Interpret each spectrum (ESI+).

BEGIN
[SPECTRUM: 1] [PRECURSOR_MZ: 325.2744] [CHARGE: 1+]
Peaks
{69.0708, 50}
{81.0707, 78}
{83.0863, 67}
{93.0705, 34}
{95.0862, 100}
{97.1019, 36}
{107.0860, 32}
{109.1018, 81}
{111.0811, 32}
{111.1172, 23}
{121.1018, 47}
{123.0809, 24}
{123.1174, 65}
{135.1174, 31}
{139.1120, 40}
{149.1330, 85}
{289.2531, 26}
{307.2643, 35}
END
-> Level 3: related to FA 16:1, with +C4H6O (+70.0419 Da). So [M+H]+ of C20H36O3. The link is tentative. RT = 15.6 min.
Annotated peaks: 69.0708 = C5H9+; 81.0707 = C6H9+; 83.0863 = C6H11+; 93.0705 = C7H9+; 95.0862 = C7H11+; 97.1019 = C7H13+; 107.0860 = C8H11+; 109.1018 = C8H13+; 111.0811 = C7H11O+; 111.1172 = C8H15+; 121.1018 = C9H13+; 123.1174 = C9H15+; 135.1174 = C10H15+; 139.1120 = C9H15O+; 149.1330 = C11H17+; 289.2531 = C20H33O+ (2 H2O lost); 307.2643 = C20H35O2+ (H2O lost)

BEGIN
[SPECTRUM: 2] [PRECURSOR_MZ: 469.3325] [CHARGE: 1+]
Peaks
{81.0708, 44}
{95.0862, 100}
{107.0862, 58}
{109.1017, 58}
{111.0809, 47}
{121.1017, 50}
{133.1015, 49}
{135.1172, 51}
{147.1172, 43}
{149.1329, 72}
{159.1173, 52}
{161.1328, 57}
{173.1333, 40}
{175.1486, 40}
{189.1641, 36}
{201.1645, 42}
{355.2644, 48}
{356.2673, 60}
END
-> Composition C30H45O4+; not identified further. Class: Prenol lipids. RT = 15.7 min.
Annotated peaks: 81.0708 = C6H9+; 95.0862 = C7H11+; 107.0862 = C8H11+; 109.1017 = C8H13+; 111.0809 = C7H11O+; 121.1017 = C9H13+; 133.1015 = C10H13+; 135.1172 = C10H15+; 147.1172 = C11H15+; 149.1329 = C11H17+; 159.1173 = C12H15+; 161.1328 = C12H17+; 173.1333 = C13H17+; 175.1486 = C13H19+; 189.1641 = C14H21+; 201.1645 = C15H21+; 355.2644 = C24H35O2+

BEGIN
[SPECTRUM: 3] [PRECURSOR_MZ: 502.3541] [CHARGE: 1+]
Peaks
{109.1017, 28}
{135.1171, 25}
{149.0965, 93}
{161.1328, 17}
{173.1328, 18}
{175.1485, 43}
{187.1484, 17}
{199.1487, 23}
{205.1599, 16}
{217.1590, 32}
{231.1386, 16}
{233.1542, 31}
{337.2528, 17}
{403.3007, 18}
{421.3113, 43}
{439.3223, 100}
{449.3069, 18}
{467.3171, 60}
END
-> Composition C30H48NO5+; not identified further. Class: Prenol lipids. RT = 15.8 min.
Annotated peaks: 109.1017 = C8H13+; 135.1171 = C10H15+; 149.0965 = C10H13O+; 161.1328 = C12H17+; 173.1328 = C13H17+; 175.1485 = C13H19+; 187.1484 = C14H19+; 199.1487 = C15H19+; 205.1599 = C14H21O+; 217.1590 = C15H21O+; 231.1386 = C15H19O2+; 233.1542 = C15H21O2+; 337.2528 = C24H33O+; 403.3007 = C29H39O+ (CH9NO4 lost); 421.3113 = C29H41O2+ (CH7NO3 lost); 439.3223 = C29H43O3+ (CH5NO2 lost); 449.3069 = C30H41O3+ (2 H2O + NH3 lost); 467.3171 = C30H43O4+ (H2O + NH3 lost)

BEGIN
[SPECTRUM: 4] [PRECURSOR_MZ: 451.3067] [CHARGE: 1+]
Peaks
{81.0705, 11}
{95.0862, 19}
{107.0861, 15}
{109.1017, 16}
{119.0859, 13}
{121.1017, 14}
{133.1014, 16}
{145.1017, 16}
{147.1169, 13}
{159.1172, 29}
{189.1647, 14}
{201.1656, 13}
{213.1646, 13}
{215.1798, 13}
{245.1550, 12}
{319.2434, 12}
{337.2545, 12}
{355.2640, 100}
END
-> Likely formula C26H42O6 ([M+H]+, ion C26H43O6+). RT = 15.8 min.
Annotated peaks: 81.0705 = C6H9+; 95.0862 = C7H11+; 107.0861 = C8H11+; 109.1017 = C8H13+; 119.0859 = C9H11+; 121.1017 = C9H13+; 133.1014 = C10H13+; 145.1017 = C11H13+; 147.1169 = C11H15+; 159.1172 = C12H15+; 189.1647 = C14H21+; 201.1656 = C15H21+; 213.1646 = C16H21+; 215.1798 = C16H23+; 245.1550 = C16H21O2+; 319.2434 = C24H31+; 337.2545 = C24H33O+; 355.2640 = C24H35O2+ (C2H8O4 lost)

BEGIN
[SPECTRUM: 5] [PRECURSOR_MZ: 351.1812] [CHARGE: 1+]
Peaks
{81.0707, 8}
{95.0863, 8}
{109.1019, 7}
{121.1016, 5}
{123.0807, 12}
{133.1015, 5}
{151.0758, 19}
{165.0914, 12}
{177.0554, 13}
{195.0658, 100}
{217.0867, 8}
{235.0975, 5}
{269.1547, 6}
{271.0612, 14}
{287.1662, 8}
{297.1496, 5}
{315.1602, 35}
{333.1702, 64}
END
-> Likely formula C19H26O6 ([M+H]+, ion C19H27O6+). RT = 15.8 min.
Annotated peaks: 81.0707 = C6H9+; 95.0863 = C7H11+; 109.1019 = C8H13+; 121.1016 = C9H13+; 123.0807 = C8H11O+; 133.1015 = C10H13+; 151.0758 = C9H11O2+; 165.0914 = C10H13O2+; 177.0554 = C10H9O3+; 195.0658 = C10H11O4+; 217.0867 = C13H13O3+; 235.0975 = C13H15O4+; 269.1547 = C18H21O2+ (CH6O4 lost); 287.1662 = C18H23O3+ (CH2O2 + H2O lost); 297.1496 = C19H21O3+ (3 H2O lost); 315.1602 = C19H23O4+ (2 H2O lost); 333.1702 = C19H25O5+ (H2O lost)

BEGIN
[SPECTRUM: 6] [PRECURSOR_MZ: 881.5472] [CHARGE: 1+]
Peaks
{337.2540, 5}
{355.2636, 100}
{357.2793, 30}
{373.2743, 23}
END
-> Not annotated. RT = 16.1 min

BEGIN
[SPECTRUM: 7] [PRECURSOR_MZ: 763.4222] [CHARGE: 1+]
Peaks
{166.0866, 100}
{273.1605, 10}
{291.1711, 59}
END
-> No annotation. RT = 16.1 min

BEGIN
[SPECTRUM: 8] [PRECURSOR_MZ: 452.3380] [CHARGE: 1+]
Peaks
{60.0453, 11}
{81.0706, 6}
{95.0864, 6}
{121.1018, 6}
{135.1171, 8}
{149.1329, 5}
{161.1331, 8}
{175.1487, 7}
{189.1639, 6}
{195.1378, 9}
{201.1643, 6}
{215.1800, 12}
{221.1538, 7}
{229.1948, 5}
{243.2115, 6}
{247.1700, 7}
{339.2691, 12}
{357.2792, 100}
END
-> Composition C26H46NO5+; not identified further. Class: Steroids and steroid derivatives. RT = 16.1 min.
Annotated peaks: 81.0706 = C6H9+; 95.0864 = C7H11+; 121.1018 = C9H13+; 135.1171 = C10H15+; 149.1329 = C11H17+; 161.1331 = C12H17+; 175.1487 = C13H19+; 189.1639 = C14H21+; 201.1643 = C15H21+; 215.1800 = C16H23+; 221.1538 = C14H21O2+; 243.2115 = C18H27+; 247.1700 = C16H23O2+; 339.2691 = C24H35O+; 357.2792 = C24H37O2+ (C2H9NO3 lost)

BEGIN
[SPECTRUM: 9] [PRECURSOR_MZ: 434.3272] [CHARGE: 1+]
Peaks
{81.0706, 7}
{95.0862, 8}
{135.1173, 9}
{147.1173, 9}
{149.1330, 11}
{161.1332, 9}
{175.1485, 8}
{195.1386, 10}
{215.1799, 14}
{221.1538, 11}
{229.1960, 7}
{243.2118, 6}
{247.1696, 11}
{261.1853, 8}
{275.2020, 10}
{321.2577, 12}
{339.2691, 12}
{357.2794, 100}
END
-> Best ion formula, uncertain: C26H44NO4+. RT = 16.2 min.
Annotated peaks: 81.0706 = C6H9+; 95.0862 = C7H11+; 135.1173 = C10H15+; 147.1173 = C11H15+; 149.1330 = C11H17+; 161.1332 = C12H17+; 175.1485 = C13H19+; 195.1386 = C12H19O2+; 215.1799 = C16H23+; 221.1538 = C14H21O2+; 229.1960 = C17H25+; 243.2118 = C18H27+; 247.1696 = C16H23O2+; 261.1853 = C17H25O2+; 275.2020 = C18H27O2+; 321.2577 = C24H33+; 339.2691 = C24H35O+ (C2H9NO3 lost); 357.2794 = C24H37O2+ (C2H7NO2 lost)

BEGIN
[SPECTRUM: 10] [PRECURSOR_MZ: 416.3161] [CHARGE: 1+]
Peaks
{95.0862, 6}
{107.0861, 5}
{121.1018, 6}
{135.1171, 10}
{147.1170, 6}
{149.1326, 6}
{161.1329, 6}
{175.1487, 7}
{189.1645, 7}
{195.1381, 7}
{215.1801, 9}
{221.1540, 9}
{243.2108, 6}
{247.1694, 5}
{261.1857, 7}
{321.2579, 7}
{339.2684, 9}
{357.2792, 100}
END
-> Composition C26H42NO3+; not identified further. Class: Steroids and steroid derivatives. RT = 16.2 min.
Annotated peaks: 95.0862 = C7H11+; 107.0861 = C8H11+; 121.1018 = C9H13+; 135.1171 = C10H15+; 147.1170 = C11H15+; 149.1326 = C11H17+; 161.1329 = C12H17+; 175.1487 = C13H19+; 189.1645 = C14H21+; 195.1381 = C12H19O2+; 215.1801 = C16H23+; 221.1540 = C14H21O2+; 243.2108 = C18H27+; 247.1694 = C16H23O2+; 261.1857 = C17H25O2+; 321.2579 = C24H33+ (C2H9NO3 lost); 339.2684 = C24H35O+ (C2H7NO2 lost); 357.2792 = C24H37O2+ (C2H5NO lost)

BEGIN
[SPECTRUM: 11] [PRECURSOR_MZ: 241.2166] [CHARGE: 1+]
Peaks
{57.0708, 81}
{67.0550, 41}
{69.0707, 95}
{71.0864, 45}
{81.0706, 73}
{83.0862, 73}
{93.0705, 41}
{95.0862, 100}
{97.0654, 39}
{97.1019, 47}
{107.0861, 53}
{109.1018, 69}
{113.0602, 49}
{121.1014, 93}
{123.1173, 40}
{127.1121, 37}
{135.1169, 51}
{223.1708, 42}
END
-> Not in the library, but it fragments like FA 18:1 offset by -42.0470 = -C3H6. Ion C15H29O2+, neutral C15H28O2. Suggests C3H6 fewer (shorter chain). The scaffold is a hypothesis. RT = 16.2 min.
Annotated peaks: 57.0708 = C4H9+; 67.0550 = C5H7+; 69.0707 = C5H9+; 71.0864 = C5H11+; 81.0706 = C6H9+; 83.0862 = C6H11+; 93.0705 = C7H9+; 95.0862 = C7H11+; 97.0654 = C6H9O+; 97.1019 = C7H13+; 107.0861 = C8H11+; 109.1018 = C8H13+; 121.1014 = C9H13+; 123.1173 = C9H15+; 127.1121 = C8H15O+

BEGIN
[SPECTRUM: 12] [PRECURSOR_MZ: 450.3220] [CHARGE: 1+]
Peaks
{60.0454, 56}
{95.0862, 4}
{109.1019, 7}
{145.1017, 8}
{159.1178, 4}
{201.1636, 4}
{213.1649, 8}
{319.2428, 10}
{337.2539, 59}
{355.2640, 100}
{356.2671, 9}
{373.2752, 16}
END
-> Best ion formula, uncertain: C26H44NO5+. Class: Steroids and steroid derivatives. RT = 16.3 min.
Annotated peaks: 95.0862 = C7H11+; 109.1019 = C8H13+; 145.1017 = C11H13+; 159.1178 = C12H15+; 213.1649 = C16H21+; 319.2428 = C24H31+; 337.2539 = C24H33O+; 355.2640 = C24H35O2+ (C2H9NO3 lost); 373.2752 = C24H37O3+ (C2H7NO2 lost)

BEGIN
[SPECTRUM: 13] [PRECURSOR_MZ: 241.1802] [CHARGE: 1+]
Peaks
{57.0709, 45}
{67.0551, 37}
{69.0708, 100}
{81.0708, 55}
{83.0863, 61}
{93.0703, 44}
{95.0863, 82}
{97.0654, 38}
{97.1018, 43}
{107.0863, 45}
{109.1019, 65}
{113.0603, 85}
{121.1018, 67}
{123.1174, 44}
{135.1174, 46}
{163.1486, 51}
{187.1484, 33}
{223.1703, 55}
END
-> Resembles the [M+H-H2O]+ spectrum of 12-Hydroxy lauric acid (O=C(O)CCCCCCCCCCCO, m/z 199.1693); the precursor differs by +C2H2O. That gives C14H25O3+. The link is tentative. RT = 16.3 min.
Annotated peaks: 57.0709 = C4H9+; 67.0551 = C5H7+; 69.0708 = C5H9+; 81.0708 = C6H9+; 83.0863 = C6H11+; 93.0703 = C7H9+; 95.0863 = C7H11+; 97.0654 = C6H9O+; 97.1018 = C7H13+; 107.0863 = C8H11+; 109.1019 = C8H13+; 113.0603 = C6H9O2+; 121.1018 = C9H13+; 123.1174 = C9H15+; 135.1174 = C10H15+; 163.1486 = C12H19+ (C2H6O3 lost); 223.1703 = C14H23O2+ (H2O lost)

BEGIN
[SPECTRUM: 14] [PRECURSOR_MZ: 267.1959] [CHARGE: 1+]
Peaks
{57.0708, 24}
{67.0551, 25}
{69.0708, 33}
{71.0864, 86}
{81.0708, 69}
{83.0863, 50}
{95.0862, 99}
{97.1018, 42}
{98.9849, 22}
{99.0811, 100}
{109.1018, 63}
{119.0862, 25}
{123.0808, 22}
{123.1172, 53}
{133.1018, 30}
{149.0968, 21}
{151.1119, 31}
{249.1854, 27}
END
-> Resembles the [M+H]+ spectrum of FA 18:2;O (m/z 297.2424); the precursor differs by -C2H6. Likely C16H26O3, observed as [M+H]+. The link is tentative. RT = 16.3 min.
Annotated peaks: 57.0708 = C4H9+; 67.0551 = C5H7+; 69.0708 = C5H9+; 71.0864 = C5H11+; 81.0708 = C6H9+; 83.0863 = C6H11+; 95.0862 = C7H11+; 97.1018 = C7H13+; 99.0811 = C6H11O+; 109.1018 = C8H13+; 119.0862 = C9H11+; 123.0808 = C8H11O+; 123.1172 = C9H15+; 133.1018 = C10H13+; 151.1119 = C10H15O+; 249.1854 = C16H25O2+ (H2O lost)

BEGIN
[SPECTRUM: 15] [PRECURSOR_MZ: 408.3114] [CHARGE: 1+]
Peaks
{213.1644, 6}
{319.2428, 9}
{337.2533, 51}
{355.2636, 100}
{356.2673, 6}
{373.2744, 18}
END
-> Composition C24H42NO4+; not identified further. Class: Steroids and steroid derivatives. RT = 16.3 min.
Annotated peaks: 213.1644 = C16H21+; 319.2428 = C24H31+ (H11NO4 lost); 337.2533 = C24H33O+ (H9NO3 lost); 355.2636 = C24H35O2+ (2 H2O + NH3 lost); 373.2744 = C24H37O3+ (H2O + NH3 lost)

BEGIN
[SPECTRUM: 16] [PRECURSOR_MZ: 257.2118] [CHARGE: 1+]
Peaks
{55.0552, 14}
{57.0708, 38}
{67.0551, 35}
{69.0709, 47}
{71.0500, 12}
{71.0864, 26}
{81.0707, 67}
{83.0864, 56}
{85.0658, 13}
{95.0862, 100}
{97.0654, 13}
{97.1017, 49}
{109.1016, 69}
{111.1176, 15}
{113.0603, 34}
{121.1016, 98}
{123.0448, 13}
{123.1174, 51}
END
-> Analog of FA 16:1; mass difference +1.9793, +O -CH2. Ion C15H29O3+, neutral C15H28O3. The link is tentative. RT = 16.4 min.
Annotated peaks: 55.0552 = C4H7+; 57.0708 = C4H9+; 67.0551 = C5H7+; 69.0709 = C5H9+; 71.0500 = C4H7O+; 71.0864 = C5H11+; 81.0707 = C6H9+; 83.0864 = C6H11+; 85.0658 = C5H9O+; 95.0862 = C7H11+; 97.0654 = C6H9O+; 97.1017 = C7H13+; 109.1016 = C8H13+; 111.1176 = C8H15+; 113.0603 = C6H9O2+; 121.1016 = C9H13+; 123.1174 = C9H15+

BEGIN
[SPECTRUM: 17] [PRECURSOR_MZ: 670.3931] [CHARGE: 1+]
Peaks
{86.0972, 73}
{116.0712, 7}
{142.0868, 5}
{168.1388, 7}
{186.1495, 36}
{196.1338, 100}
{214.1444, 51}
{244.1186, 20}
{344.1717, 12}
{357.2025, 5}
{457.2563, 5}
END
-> Likely formula C33H55N3O11 ([M+H]+, ion C33H56N3O11+). Class: Peptidomimetics. RT = 16.6 min.
Annotated peaks: 86.0972 = C5H12N+; 116.0712 = C5H10NO2+; 142.0868 = C7H12NO2+; 168.1388 = C10H18NO+; 186.1495 = C10H20NO2+; 196.1338 = C11H18NO2+; 214.1444 = C11H20NO3+; 244.1186 = C11H18NO5+; 344.1717 = C16H26NO7+; 357.2025 = C17H29N2O6+; 457.2563 = C22H37N2O8+
Structure candidates for C33H55N3O11 [M+H]+, most likely first: 0.18 CC(C)C1OC(=O)C(C(C)C)N(C)C(=O)C(C(C)C)OC(=O)C(C(C)C(=O)O)N(C)C(=O)C(C(C)C)OC(=O)C(C(C)C)N(C)C1=O (in silico); 0.82 something else

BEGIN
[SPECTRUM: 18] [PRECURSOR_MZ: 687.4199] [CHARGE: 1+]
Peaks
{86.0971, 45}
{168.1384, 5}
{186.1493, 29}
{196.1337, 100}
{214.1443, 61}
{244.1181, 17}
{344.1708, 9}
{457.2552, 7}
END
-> Likely formula C33H55N3O11 ([M+NH4]+, ion C33H59N4O11+). RT = 16.6 min.
Annotated peaks: 86.0971 = C5H12N+; 168.1384 = C10H18NO+; 186.1493 = C10H20NO2+; 196.1337 = C11H18NO2+; 214.1443 = C11H20NO3+; 344.1708 = C16H26NO7+; 457.2552 = C22H37N2O8+
Structure candidates for C33H55N3O11 [M+NH4]+, most likely first: 0.20 CC(C)C1OC(=O)C(C(C)C)N(C)C(=O)C(C(C)C)OC(=O)C(C(C)C(=O)O)N(C)C(=O)C(C(C)C)OC(=O)C(C(C)C)N(C)C1=O (in silico); 0.03 CC(C)C1OC(=O)C(C(C)C)N(C)C(=O)C(C(C)C)OC(=O)C(C(C)C)N(C)C(=O)C(C(C)C(=O)O)OC(=O)C(C(C)C)N(C)C1=O (in silico); 0.77 something else

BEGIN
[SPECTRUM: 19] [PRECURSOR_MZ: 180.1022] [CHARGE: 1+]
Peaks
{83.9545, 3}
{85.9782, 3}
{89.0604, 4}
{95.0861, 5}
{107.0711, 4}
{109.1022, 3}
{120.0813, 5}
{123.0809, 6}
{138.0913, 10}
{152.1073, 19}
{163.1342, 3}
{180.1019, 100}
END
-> Composition C10H14NO2+; not identified further. RT = 16.7 min.
Annotated peaks: 95.0861 = C7H11+ (C3H3NO2 lost); 109.1022 = C8H13+ (C2HNO2 lost); 120.0813 = C8H10N+ (C2H4O2 lost); 123.0809 = C8H11O+ (C2H3NO lost); 138.0913 = C8H12NO+ (C2H2O lost); 152.1073 = C9H14NO+ (CO lost); 180.1019 = C10H14NO2+ precursor

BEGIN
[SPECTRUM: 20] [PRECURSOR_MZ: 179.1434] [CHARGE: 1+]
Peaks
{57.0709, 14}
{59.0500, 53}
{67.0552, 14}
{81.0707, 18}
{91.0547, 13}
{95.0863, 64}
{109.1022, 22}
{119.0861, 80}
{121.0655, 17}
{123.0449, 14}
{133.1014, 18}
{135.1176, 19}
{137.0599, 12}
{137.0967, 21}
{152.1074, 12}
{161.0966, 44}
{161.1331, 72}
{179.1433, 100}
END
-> Composition C12H19O+; not identified further. RT = 16.7 min.
Annotated peaks: 57.0709 = C4H9+; 59.0500 = C3H7O+; 67.0552 = C5H7+; 81.0707 = C6H9+ (C6H10O lost); 91.0547 = C7H7+ (C5H12O lost); 95.0863 = C7H11+ (C5H8O lost); 109.1022 = C8H13+ (C4H6O lost); 119.0861 = C9H11+ (C3H8O lost); 121.0655 = C8H9O+ (C4H10 lost); 133.1014 = C10H13+ (C2H6O lost); 135.1176 = C10H15+ (C2H4O lost); 137.0967 = C9H13O+ (C3H6 lost); 161.1331 = C12H17+ (H2O lost); 179.1433 = C12H19O+ precursor

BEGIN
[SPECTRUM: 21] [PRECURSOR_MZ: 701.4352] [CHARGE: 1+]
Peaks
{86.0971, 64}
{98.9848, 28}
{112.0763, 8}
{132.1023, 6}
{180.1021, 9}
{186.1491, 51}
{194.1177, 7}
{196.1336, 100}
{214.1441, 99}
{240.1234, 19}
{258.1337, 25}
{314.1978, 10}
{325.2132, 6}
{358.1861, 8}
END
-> Likely formula C34H57N3O11 ([M+NH4]+, ion C34H61N4O11+). Class: Peptidomimetics. RT = 16.8 min.
Annotated peaks: 86.0971 = C5H12N+; 112.0763 = C6H10NO+; 132.1023 = C6H14NO2+; 180.1021 = C10H14NO2+; 186.1491 = C10H20NO2+; 194.1177 = C11H16NO2+; 196.1336 = C11H18NO2+; 214.1441 = C11H20NO3+; 240.1234 = C12H18NO4+; 314.1978 = C16H28NO5+; 325.2132 = C17H29N2O4+
Structure candidates for C34H57N3O11 [M+NH4]+, most likely first: 0.06 CCC(C(=O)O)C1C(=O)OC(C(C)C)C(=O)N(C)C(C(C)C)C(=O)OC(C(C)C)C(=O)N(C)C(C(C)C)C(=O)OC(C(C)C)C(=O)N1C (in silico); 0.04 CC(C)C1OC(=O)C(C(C)C)N(C)C(=O)C(C(C)C)OC(=O)C(C(C)CC(=O)O)N(C)C(=O)C(C(C)C)OC(=O)C(C(C)C)N(C)C1=O (in silico); 0.03 CCC(C(=O)O)C1OC(=O)C(C(C)C)N(C)C(=O)C(C(C)C)OC(=O)C(C(C)C)N(C)C(=O)C(C(C)C)OC(=O)C(C(C)C)N(C)C1=O (in silico); 0.87 something else

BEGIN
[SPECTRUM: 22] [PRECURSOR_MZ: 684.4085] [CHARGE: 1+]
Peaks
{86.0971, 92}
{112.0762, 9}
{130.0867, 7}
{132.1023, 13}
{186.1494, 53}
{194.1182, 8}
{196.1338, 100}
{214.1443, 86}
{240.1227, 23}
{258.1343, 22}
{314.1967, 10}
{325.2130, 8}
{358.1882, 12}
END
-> Composition C34H58N3O11+; not identified further. RT = 16.8 min.
Annotated peaks: 86.0971 = C5H12N+; 112.0762 = C6H10NO+; 130.0867 = C6H12NO2+; 132.1023 = C6H14NO2+; 186.1494 = C10H20NO2+; 194.1182 = C11H16NO2+; 196.1338 = C11H18NO2+; 214.1443 = C11H20NO3+; 258.1343 = C12H20NO5+; 314.1967 = C16H28NO5+; 325.2130 = C17H29N2O4+; 358.1882 = C17H28NO7+

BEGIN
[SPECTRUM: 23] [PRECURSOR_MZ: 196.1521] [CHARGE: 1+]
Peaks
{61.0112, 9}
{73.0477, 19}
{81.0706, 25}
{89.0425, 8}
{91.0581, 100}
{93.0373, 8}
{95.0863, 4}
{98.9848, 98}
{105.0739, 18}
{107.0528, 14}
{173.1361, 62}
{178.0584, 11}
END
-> Unknown. RT = 16.9 min

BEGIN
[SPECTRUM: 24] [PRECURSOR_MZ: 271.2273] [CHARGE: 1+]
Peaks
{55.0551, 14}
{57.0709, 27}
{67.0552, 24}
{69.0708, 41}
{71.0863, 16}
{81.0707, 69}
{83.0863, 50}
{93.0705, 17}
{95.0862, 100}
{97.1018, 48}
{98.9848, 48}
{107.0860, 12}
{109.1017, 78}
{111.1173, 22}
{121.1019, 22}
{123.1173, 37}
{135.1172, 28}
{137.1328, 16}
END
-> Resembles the [M+H-H2O]+ spectrum of FA 16:1 (m/z 237.2213); the precursor differs by +H2O2. Ion formula C16H31O3+. Suggests two hydroxyls across a double bond. The link is tentative. RT = 17.1 min.
Annotated peaks: 55.0551 = C4H7+; 57.0709 = C4H9+; 67.0552 = C5H7+; 69.0708 = C5H9+; 71.0863 = C5H11+; 81.0707 = C6H9+; 83.0863 = C6H11+; 93.0705 = C7H9+; 95.0862 = C7H11+; 97.1018 = C7H13+; 107.0860 = C8H11+; 109.1017 = C8H13+; 111.1173 = C8H15+; 121.1019 = C9H13+; 123.1173 = C9H15+; 135.1172 = C10H15+; 137.1328 = C10H17+

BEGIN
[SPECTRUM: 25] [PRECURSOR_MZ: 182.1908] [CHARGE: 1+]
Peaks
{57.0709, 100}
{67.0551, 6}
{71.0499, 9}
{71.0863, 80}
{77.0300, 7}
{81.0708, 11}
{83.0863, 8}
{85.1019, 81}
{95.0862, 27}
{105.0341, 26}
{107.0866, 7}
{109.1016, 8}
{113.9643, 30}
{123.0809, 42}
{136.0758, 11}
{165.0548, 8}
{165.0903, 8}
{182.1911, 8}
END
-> Composition C12H24N+; not identified further. RT = 17.1 min.
Annotated peaks: 57.0709 = C4H9+; 67.0551 = C5H7+; 71.0863 = C5H11+; 81.0708 = C6H9+; 83.0863 = C6H11+ (C6H13N lost); 85.1019 = C6H13+ (C6H11N lost); 95.0862 = C7H11+ (C5H13N lost); 109.1016 = C8H13+ (C4H11N lost); 182.1911 = C12H24N+ precursor

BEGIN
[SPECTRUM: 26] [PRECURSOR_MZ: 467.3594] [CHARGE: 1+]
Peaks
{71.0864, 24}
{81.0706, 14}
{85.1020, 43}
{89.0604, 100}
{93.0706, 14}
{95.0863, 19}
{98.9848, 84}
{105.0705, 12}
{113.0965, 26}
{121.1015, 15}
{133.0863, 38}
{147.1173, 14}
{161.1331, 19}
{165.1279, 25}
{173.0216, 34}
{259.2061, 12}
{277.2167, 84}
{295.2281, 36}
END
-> Composition C24H51O8+; not identified further. Another ion of the same compound would help confirm this. RT = 17.3 min.
Annotated peaks: 71.0864 = C5H11+; 81.0706 = C6H9+; 85.1020 = C6H13+; 89.0604 = C4H9O2+; 93.0706 = C7H9+; 95.0863 = C7H11+; 105.0705 = C8H9+; 113.0965 = C7H13O+; 121.1015 = C9H13+; 133.0863 = C6H13O3+; 147.1173 = C11H15+; 161.1331 = C12H17+; 165.1279 = C11H17O+

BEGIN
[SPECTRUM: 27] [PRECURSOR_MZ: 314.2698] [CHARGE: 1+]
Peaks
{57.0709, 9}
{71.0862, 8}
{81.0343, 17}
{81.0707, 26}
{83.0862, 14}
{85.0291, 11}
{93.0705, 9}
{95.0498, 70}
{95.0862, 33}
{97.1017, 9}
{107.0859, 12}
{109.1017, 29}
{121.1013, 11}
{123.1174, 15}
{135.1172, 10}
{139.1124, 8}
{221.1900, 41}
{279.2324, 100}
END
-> Likely formula C18H32O3 ([M+NH4]+, ion C18H36NO3+). RT = 17.4 min.
Annotated peaks: 57.0709 = C4H9+; 71.0862 = C5H11+; 81.0343 = C5H5O+; 81.0707 = C6H9+; 83.0862 = C6H11+; 85.0291 = C4H5O2+; 93.0705 = C7H9+; 95.0498 = C6H7O+; 95.0862 = C7H11+; 97.1017 = C7H13+; 107.0859 = C8H11+; 109.1017 = C8H13+; 121.1013 = C9H13+; 123.1174 = C9H15+; 135.1172 = C10H15+; 139.1124 = C9H15O+; 221.1900 = C15H25O+ (C3H11NO2 lost); 279.2324 = C18H31O2+ (H2O + NH3 lost)
Structure candidates for C18H32O3 [M+NH4]+, most likely first: 0.04 CCCCCCCCCCC(=O)CCC(=O)CCC(C)=O (in silico); 0.03 octadecane-3,6,9-trione, CCCCCCCCCC(=O)CCC(=O)CCC(=O)CC; 0.03 15,15-dimethylhexadecane-2,5,13-trione, CC(=O)CCC(=O)CCCCCCCC(=O)CC(C)(C)C; 0.90 something else

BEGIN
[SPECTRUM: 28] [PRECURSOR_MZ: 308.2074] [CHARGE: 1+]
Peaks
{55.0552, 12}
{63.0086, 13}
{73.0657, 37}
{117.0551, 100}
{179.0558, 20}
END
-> Likely formula C14H26O6 ([M+NH4]+, ion C14H30NO6+). RT = 17.4 min.
Annotated peaks: 55.0552 = C4H7+; 63.0086 = CH3O3+; 73.0657 = C4H9O+; 117.0551 = C5H9O3+; 179.0558 = C6H11O6+
Structure candidates for C14H26O6 [M+NH4]+, most likely first: 0.11 CC(OC(=O)OC(C)(C)C)C(C)OC(=O)OC(C)(C)C; 0.08 CC(C)(C)OC(=O)OCCCCOC(=O)OC(C)(C)C (in silico); 0.04 butan-2-yl 3-butan-2-yloxycarbonyloxybutan-2-yl carbonate, CCC(C)OC(=O)OC(C)C(C)OC(=O)OC(C)CC; 0.77 something else

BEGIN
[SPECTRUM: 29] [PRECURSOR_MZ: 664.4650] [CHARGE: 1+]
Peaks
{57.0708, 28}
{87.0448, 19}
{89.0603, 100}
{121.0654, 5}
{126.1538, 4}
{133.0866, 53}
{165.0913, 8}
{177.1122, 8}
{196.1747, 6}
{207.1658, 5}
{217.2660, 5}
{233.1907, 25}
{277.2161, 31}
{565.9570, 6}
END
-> Likely formula C34H62O11 ([M+NH4]+, ion C34H66NO11+). RT = 17.4 min.
Annotated peaks: 57.0708 = C4H9+; 87.0448 = C4H7O2+; 89.0603 = C4H9O2+; 121.0654 = C8H9O+; 133.0866 = C6H13O3+; 165.0913 = C10H13O2+; 177.1122 = C8H17O4+; 233.1907 = C16H25O+; 277.2161 = C18H29O2+
Structure candidates for C34H62O11 [M+NH4]+, most likely first: 0.48 Oxtoxynol-10, CC(C)(C)CC(C)(C)c1ccc(OCCOCCOCCOCCOCCOCCOCCOCCOCCOCCO)cc1; 0.10 CCCCCCCCc1ccc(OCCOCCOCCOCCOCCOCCOCCOCCOCCOCCO)cc1; 0.42 something else

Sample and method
Source: Mus musculus
Mass spectrometer: Q-Exactive
Study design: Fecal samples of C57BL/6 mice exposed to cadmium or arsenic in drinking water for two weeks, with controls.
Strain: C57BL/6
Material: feces
Method: nanoLC Q-Exactive positive DDA
Time: 2 weeks exposure
Medium: drinking water
Data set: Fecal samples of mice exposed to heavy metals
